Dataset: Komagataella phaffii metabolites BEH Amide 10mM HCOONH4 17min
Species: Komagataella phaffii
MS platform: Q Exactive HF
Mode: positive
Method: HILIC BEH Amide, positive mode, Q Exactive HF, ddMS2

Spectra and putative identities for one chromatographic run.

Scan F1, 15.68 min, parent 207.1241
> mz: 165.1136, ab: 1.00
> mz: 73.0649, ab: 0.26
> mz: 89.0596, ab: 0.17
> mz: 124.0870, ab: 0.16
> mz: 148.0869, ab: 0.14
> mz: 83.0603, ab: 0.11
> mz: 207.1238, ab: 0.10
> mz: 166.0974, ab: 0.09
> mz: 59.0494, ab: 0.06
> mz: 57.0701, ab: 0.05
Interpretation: The ion is C10H15N4O+. (p = 0.99).
Peak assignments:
57.0701: C4H9+
59.0494: C3H7O+
73.0649: C4H9O+
83.0603: C4H7N2+
124.0870: C6H10N3+
148.0869: C8H10N3+
165.1136: C8H13N4+
166.0974: C8H12N3O+
207.1238: C10H15N4O+ precursor

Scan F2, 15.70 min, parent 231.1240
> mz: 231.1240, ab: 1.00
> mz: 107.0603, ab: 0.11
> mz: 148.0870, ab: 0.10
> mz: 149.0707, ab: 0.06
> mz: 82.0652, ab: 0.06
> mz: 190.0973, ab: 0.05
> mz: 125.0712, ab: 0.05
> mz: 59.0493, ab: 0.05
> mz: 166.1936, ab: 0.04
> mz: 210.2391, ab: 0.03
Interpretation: The ion is C12H15N4O+. (p = 1.00).
Peak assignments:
59.0493: C3H7O+
82.0652: C5H8N+
107.0603: C6H7N2+
125.0712: C6H9N2O+
148.0870: C8H10N3+
149.0707: C8H9N2O+
190.0973: C10H12N3O+
231.1240: C12H15N4O+ precursor

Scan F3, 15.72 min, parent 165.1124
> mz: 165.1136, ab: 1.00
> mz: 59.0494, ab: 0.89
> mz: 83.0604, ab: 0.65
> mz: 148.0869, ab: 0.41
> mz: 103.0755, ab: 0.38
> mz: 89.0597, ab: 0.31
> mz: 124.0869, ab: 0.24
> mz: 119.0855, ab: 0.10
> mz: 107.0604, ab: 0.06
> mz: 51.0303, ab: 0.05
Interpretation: The ion is C7H17O4+. Class: Organooxygen compounds. (p = 0.98).
Peak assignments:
59.0494: C3H7O+
89.0597: C4H9O2+
103.0755: C5H11O2+
165.1136: C7H17O4+ precursor

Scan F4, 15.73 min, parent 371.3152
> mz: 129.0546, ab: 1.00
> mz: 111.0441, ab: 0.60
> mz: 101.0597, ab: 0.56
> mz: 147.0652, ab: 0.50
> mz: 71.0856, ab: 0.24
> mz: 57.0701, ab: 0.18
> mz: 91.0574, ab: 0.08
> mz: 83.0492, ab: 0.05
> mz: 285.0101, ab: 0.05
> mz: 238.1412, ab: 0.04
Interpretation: [M+H]+, C22H42O4, O(CC(CC)CCCC)C(=O)CCCCC(=O)OCC(CC)CCCC, Di(2-ethylhexyl) adipate [level 2]. Belongs to Fatty Acyls.
Peak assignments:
57.0701: C4H9+ from *CCCC
71.0856: C5H11+
83.0492: C5H7O+
101.0597: C5H9O2+
111.0441: C6H7O2+
129.0546: C6H9O3+
147.0652: C6H11O4+

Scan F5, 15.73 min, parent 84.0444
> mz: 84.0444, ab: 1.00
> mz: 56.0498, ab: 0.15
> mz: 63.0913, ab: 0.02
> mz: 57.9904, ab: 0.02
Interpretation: Likely formula C4H5NO ([M+H]+, ion C4H6NO+). (p = 0.91).
Peak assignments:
56.0498: C3H6N+
84.0444: C4H6NO+ precursor
Possible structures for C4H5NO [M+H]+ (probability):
7% 3-methylideneazetidin-2-one, C=C1CNC1=O
4% allyl isocyanate, C=CCN=C=O
3% 3-ethenylaziridin-2-one, C=CC1NC1=O
86% other

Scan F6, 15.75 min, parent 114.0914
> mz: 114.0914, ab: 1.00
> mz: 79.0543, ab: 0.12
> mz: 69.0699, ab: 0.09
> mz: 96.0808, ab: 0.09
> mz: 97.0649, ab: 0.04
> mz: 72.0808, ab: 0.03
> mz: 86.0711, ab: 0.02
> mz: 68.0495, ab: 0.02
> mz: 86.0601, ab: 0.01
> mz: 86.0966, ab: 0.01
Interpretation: The ion is C6H12NO+. (p = 1.00).
Peak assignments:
68.0495: C4H6N+
69.0699: C5H9+
72.0808: C4H10N+
79.0543: C6H7+
86.0601: C4H8NO+
86.0966: C5H12N+
96.0808: C6H10N+
97.0649: C6H9O+
114.0914: C6H12NO+ precursor

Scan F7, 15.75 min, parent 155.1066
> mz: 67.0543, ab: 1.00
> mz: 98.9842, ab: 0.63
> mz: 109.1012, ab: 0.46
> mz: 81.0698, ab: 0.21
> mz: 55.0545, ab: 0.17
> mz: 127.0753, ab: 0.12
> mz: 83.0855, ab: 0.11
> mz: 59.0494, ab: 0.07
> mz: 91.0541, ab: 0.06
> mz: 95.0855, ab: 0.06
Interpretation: Likely formula C9H14O2 ([M+H]+, ion C9H15O2+). (p = 0.95).
Peak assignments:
55.0545: C4H7+
59.0494: C3H7O+
67.0543: C5H7+
81.0698: C6H9+
83.0855: C6H11+
91.0541: C7H7+
95.0855: C7H11+
109.1012: C8H13+
127.0753: C7H11O2+

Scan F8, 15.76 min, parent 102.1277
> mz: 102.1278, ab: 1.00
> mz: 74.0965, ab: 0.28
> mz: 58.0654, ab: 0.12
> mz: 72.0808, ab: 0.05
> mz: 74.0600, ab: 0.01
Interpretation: Likely formula C6H15N ([M+H]+, ion C6H16N+). Class: Organonitrogen compounds. (p = 0.92).
Peak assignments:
58.0654: C3H8N+
72.0808: C4H10N+
74.0965: C4H12N+
102.1278: C6H16N+ precursor
Possible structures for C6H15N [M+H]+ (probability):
45% Triethylamine, CCN(CC)CC
55% other

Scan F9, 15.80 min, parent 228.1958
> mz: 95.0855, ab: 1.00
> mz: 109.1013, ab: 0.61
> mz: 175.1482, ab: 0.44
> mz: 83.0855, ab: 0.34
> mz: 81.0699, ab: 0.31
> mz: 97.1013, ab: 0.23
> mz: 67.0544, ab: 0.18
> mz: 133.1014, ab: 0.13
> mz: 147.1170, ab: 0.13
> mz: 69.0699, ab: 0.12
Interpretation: The ion is C13H26NO2+. Class: Fatty Acyls. (p = 1.00).
Peak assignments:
67.0544: C5H7+
69.0699: C5H9+
81.0699: C6H9+
83.0855: C6H11+
95.0855: C7H11+
97.1013: C7H13+
109.1013: C8H13+
133.1014: C10H13+
147.1170: C11H15+
175.1482: C13H19+

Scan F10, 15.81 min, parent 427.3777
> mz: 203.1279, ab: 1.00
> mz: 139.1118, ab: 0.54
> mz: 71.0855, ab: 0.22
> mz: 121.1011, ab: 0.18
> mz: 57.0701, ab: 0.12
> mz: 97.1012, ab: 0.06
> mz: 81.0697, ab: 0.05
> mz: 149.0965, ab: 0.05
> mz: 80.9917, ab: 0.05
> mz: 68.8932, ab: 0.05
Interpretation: Likely formula C26H50O4 ([M+H]+, ion C26H51O4+). Class: Fatty Acyls. (p = 0.94).
Peak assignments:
57.0701: C4H9+
71.0855: C5H11+
81.0697: C6H9+
97.1012: C7H13+
121.1011: C9H13+
139.1118: C9H15O+
149.0965: C10H13O+
203.1279: C10H19O4+
Possible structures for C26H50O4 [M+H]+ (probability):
11% bis (2ethylhexyl) sebacate, CCCCC(CC)COC(=O)CCCCCCCCC(=O)OCC(CC)CCCC
8% Dioctyl sebacate, CCCCCCCCOC(=O)CCCCCCCCC(=O)OCCCCCCCC
81% other

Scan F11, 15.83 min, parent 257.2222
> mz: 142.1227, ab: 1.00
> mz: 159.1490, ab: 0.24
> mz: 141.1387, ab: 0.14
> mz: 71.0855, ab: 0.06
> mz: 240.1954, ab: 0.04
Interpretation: Likely formula C14H28N2O2 ([M+H]+, ion C14H29N2O2+). Class: Fatty Acyls. (p = 0.97).
Peak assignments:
71.0855: C5H11+
141.1387: C8H17N2+
142.1227: C8H16NO+
159.1490: C8H19N2O+
Possible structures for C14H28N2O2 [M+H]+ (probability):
25% N-[2-(hexanoylamino)ethyl]hexanamide, CCCCCC(=O)NCCNC(=O)CCCCC
6% 2-ethyl-N-[2-(2-ethylbutanoylamino)ethyl]butanamide, CCC(CC)C(=O)NCCNC(=O)C(CC)CC
69% other

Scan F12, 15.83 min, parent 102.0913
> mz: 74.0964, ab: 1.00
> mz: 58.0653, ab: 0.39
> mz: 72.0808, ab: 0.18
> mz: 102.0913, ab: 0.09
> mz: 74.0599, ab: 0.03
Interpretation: The ion is C5H12NO+. Possibly formed in the source. (p = 0.94).
Peak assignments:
58.0653: C3H8N+
72.0808: C4H10N+
74.0964: C4H12N+
102.0913: C5H12NO+ precursor

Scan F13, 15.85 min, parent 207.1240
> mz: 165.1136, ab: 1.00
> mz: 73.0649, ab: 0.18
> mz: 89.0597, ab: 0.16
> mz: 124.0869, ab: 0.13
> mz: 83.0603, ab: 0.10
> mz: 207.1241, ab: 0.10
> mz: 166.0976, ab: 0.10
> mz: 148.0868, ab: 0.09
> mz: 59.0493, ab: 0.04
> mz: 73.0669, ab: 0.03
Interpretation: The ion is C10H15N4O+. (p = 0.99).
Peak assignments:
73.0649: C4H9O+
83.0603: C4H7N2+
124.0869: C6H10N3+
148.0868: C8H10N3+
165.1136: C8H13N4+
166.0976: C8H12N3O+
207.1241: C10H15N4O+ precursor

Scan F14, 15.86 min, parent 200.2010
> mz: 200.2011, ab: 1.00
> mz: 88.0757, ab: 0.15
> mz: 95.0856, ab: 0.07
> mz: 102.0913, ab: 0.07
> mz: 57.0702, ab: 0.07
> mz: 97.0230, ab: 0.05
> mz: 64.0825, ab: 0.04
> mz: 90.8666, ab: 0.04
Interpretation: Likely formula C12H25NO ([M+H]+, ion C12H26NO+). (p = 0.99).
Peak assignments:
57.0702: C4H9+
88.0757: C4H10NO+
95.0856: C7H11+
102.0913: C5H12NO+
200.2011: C12H26NO+ precursor
Possible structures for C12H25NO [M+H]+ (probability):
49% Dodecanamide, CCCCCCCCCCCC(N)=O
51% other

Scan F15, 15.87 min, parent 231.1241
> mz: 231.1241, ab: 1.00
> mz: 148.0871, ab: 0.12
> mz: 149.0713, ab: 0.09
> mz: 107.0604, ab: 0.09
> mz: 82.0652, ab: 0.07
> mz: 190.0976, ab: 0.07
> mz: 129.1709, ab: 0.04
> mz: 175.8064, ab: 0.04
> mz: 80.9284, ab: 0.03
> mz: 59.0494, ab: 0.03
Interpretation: The ion is C12H15N4O+. (p = 1.00).
Peak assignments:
59.0494: C3H7O+
82.0652: C5H8N+
107.0604: C6H7N2+
148.0871: C8H10N3+
149.0713: C8H9N2O+
190.0976: C10H12N3O+
231.1241: C12H15N4O+ precursor

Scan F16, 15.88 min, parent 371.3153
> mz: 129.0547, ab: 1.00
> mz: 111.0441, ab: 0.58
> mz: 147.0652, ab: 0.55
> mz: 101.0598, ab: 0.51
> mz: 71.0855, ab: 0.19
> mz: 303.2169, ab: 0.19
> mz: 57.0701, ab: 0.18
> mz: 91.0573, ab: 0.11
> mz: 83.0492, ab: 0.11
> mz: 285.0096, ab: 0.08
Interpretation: C22H42O4, [M+H]+: Di(2-ethylhexyl) adipate or an isomer (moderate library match). CCCCC(CC)COC(=O)CCCCC(=O)OCC(CC)CCCC. Class: Lipids and lipid-like molecules > Fatty Acyls.
Peak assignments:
57.0701: C4H9+
71.0855: C5H11+
83.0492: C5H7O+
101.0598: C5H9O2+
111.0441: C6H7O2+
129.0547: C6H9O3+
147.0652: C6H11O4+

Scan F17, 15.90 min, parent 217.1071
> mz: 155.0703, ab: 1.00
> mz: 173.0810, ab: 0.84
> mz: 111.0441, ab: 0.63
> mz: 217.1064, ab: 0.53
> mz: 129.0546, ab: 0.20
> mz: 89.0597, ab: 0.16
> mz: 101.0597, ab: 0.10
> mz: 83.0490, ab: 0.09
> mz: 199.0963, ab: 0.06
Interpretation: The ion is C10H17O5+. (p = 0.99).
Peak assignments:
83.0490: C5H7O+
89.0597: C4H9O2+
101.0597: C5H9O2+
111.0441: C6H7O2+
129.0546: C6H9O3+
155.0703: C8H11O3+
173.0810: C8H13O4+
199.0963: C10H15O4+
217.1064: C10H17O5+ precursor

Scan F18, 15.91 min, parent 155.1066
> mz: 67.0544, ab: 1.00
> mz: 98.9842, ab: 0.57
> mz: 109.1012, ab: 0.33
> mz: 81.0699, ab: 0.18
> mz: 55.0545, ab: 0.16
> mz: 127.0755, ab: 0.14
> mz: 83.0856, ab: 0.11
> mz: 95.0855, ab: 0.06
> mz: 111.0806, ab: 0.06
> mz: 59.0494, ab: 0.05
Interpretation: Likely formula C9H14O2 ([M+H]+, ion C9H15O2+). (p = 0.94).
Peak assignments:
55.0545: C4H7+
59.0494: C3H7O+
67.0544: C5H7+
81.0699: C6H9+
83.0856: C6H11+
95.0855: C7H11+
109.1012: C8H13+
111.0806: C7H11O+
127.0755: C7H11O2+

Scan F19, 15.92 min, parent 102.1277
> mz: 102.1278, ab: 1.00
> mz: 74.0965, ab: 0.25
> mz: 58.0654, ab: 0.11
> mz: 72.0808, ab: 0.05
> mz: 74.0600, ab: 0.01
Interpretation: Likely formula C6H15N ([M+H]+, ion C6H16N+). Class: Organonitrogen compounds. (p = 0.92).
Peak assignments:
58.0654: C3H8N+
72.0808: C4H10N+
74.0965: C4H12N+
102.1278: C6H16N+ precursor
Possible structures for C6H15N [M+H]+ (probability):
45% Triethylamine, CCN(CC)CC
55% other

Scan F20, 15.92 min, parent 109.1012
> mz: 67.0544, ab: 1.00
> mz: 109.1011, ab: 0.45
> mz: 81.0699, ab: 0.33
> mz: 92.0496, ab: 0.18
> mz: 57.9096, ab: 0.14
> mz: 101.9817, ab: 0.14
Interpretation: The ion is C8H13+. (p = 0.99).
Peak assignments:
67.0544: C5H7+
81.0699: C6H9+
109.1011: C8H13+ precursor

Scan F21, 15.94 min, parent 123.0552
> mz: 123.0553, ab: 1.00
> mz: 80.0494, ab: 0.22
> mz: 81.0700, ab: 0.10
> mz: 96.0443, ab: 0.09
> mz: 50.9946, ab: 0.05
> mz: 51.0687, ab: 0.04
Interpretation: Likely formula C6H6N2O ([M+H]+, ion C6H7N2O+). (p = 0.98).
Peak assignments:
80.0494: C5H6N+
96.0443: C5H6NO+
123.0553: C6H7N2O+ precursor
Possible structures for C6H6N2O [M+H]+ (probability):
30% Nicotinamide, NC(=O)c1cccnc1
30% Isonicotinamide, NC(=O)c1ccncc1
40% other

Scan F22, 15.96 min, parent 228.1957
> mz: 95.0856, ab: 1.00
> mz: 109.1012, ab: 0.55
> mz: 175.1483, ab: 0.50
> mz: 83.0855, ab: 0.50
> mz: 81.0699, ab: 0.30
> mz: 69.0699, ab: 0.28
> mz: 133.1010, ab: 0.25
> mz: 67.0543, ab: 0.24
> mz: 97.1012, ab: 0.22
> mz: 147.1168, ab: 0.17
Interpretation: The ion is C13H26NO2+. (p = 1.00).
Peak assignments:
67.0543: C5H7+
69.0699: C5H9+
81.0699: C6H9+
83.0855: C6H11+
95.0856: C7H11+
97.1012: C7H13+
109.1012: C8H13+
133.1010: C10H13+
147.1168: C11H15+
175.1483: C13H19+

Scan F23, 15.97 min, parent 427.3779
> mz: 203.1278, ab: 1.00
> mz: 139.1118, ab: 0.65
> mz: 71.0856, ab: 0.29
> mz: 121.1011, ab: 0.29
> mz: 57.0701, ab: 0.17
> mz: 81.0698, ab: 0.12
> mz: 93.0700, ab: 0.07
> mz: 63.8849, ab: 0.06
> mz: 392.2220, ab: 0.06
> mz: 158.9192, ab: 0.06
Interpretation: Likely formula C26H50O4 ([M+H]+, ion C26H51O4+). Class: Fatty Acyls. (p = 0.97).
Peak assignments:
57.0701: C4H9+
71.0856: C5H11+
81.0698: C6H9+
93.0700: C7H9+
121.1011: C9H13+
139.1118: C9H15O+
203.1278: C10H19O4+
Possible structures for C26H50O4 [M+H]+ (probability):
30% bis (2ethylhexyl) sebacate, CCCCC(CC)COC(=O)CCCCCCCCC(=O)OCC(CC)CCCC
15% Dioctyl sebacate, CCCCCCCCOC(=O)CCCCCCCCC(=O)OCCCCCCCC
5% bis(6-methylheptyl) decanedioate, CC(C)CCCCCOC(=O)CCCCCCCCC(=O)OCCCCCC(C)C
3% bis(2,2,4-trimethylpentyl) decanedioate, CC(C)CC(C)(C)COC(=O)CCCCCCCCC(=O)OCC(C)(C)CC(C)C
47% other

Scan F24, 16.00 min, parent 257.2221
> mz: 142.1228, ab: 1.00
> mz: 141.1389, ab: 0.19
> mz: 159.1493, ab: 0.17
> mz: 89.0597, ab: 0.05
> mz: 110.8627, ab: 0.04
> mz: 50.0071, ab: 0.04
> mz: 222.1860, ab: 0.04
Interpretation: Likely formula C14H28N2O2 ([M+H]+, ion C14H29N2O2+). Class: Fatty Acyls. (p = 0.97).
Peak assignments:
141.1389: C8H17N2+
142.1228: C8H16NO+
159.1493: C8H19N2O+
Possible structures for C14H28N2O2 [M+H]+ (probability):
25% N-[2-(hexanoylamino)ethyl]hexanamide, CCCCCC(=O)NCCNC(=O)CCCCC
6% 2-ethyl-N-[2-(2-ethylbutanoylamino)ethyl]butanamide, CCC(CC)C(=O)NCCNC(=O)C(CC)CC
69% other

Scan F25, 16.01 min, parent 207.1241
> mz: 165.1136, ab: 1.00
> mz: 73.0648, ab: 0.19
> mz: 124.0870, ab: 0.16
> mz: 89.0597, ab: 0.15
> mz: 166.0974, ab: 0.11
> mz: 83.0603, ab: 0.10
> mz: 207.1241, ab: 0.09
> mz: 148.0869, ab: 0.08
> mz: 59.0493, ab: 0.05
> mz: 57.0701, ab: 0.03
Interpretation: The ion is C10H15N4O+. (p = 0.99).
Peak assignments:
59.0493: C3H7O+
73.0648: C4H9O+
83.0603: C4H7N2+
124.0870: C6H10N3+
148.0869: C8H10N3+
165.1136: C8H13N4+
166.0974: C8H12N3O+
207.1241: C10H15N4O+ precursor

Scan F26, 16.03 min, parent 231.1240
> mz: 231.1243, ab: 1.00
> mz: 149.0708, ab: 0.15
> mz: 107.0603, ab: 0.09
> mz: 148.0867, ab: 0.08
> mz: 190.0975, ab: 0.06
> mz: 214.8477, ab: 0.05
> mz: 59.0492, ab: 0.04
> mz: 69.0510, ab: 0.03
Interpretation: The ion is C12H15N4O+. (p = 0.98).
Peak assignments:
59.0492: C3H7O+
107.0603: C6H7N2+
148.0867: C8H10N3+
149.0708: C8H9N2O+
190.0975: C10H12N3O+
231.1243: C12H15N4O+ precursor

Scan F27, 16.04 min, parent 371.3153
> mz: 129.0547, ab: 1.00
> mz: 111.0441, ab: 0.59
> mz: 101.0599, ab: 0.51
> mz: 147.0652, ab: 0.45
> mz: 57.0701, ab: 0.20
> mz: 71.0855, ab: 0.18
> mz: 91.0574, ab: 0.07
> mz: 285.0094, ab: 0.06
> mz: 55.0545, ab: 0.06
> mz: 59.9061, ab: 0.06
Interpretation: Level 2: Di(2-ethylhexyl) adipate | C22H42O4 | [M+H]+ | O(CC(CC)CCCC)C(=O)CCCCC(=O)OCC(CC)CCCC. Belongs to Lipids and lipid-like molecules > Fatty Acyls.
Peak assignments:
55.0545: C4H7+
57.0701: C4H9+ from *CCCC
71.0855: C5H11+
101.0599: C5H9O2+
111.0441: C6H7O2+
129.0547: C6H9O3+
147.0652: C6H11O4+

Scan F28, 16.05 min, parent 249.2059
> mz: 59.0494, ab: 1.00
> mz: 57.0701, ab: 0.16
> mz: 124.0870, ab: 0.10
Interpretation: Likely formula C13H28O4 ([M+H]+, ion C13H29O4+). Class: Organooxygen compounds. (p = 0.99).
Peak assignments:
57.0701: C4H9+
59.0494: C3H7O+
Possible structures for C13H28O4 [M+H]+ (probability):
11% Tri(propylene glycol) butyl ether, CCCCOCC(C)OCC(C)OCC(C)O
4% 2-[2-(2-butoxypropoxy)propoxy]propan-1-ol, CCCCOC(C)COC(C)COC(C)CO
3% 3-[3-(3-butoxypropoxy)propoxy]propan-1-ol, CCCCOCCCOCCCOCCCO
82% other

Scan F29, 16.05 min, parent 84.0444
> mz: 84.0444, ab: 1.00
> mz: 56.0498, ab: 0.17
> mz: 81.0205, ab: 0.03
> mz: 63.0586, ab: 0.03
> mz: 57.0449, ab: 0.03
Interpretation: Likely formula C4H5NO ([M+H]+, ion C4H6NO+). (p = 0.90).
Peak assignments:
56.0498: C3H6N+
84.0444: C4H6NO+ precursor

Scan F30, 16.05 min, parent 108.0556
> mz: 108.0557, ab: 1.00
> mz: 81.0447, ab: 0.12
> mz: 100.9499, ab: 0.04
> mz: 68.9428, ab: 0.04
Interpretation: Likely formula C5H5N3 ([M+H]+, ion C5H6N3+). (p = 0.93).
Peak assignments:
81.0447: C4H5N2+
108.0557: C5H6N3+ precursor
Possible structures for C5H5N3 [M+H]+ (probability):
10% 2-(1H-imidazol-5-yl)acetonitrile, N#CCc1cnc[nH]1
5% 2-(1H-pyrazol-5-yl)acetonitrile, N#CCc1ccn[nH]1
85% other
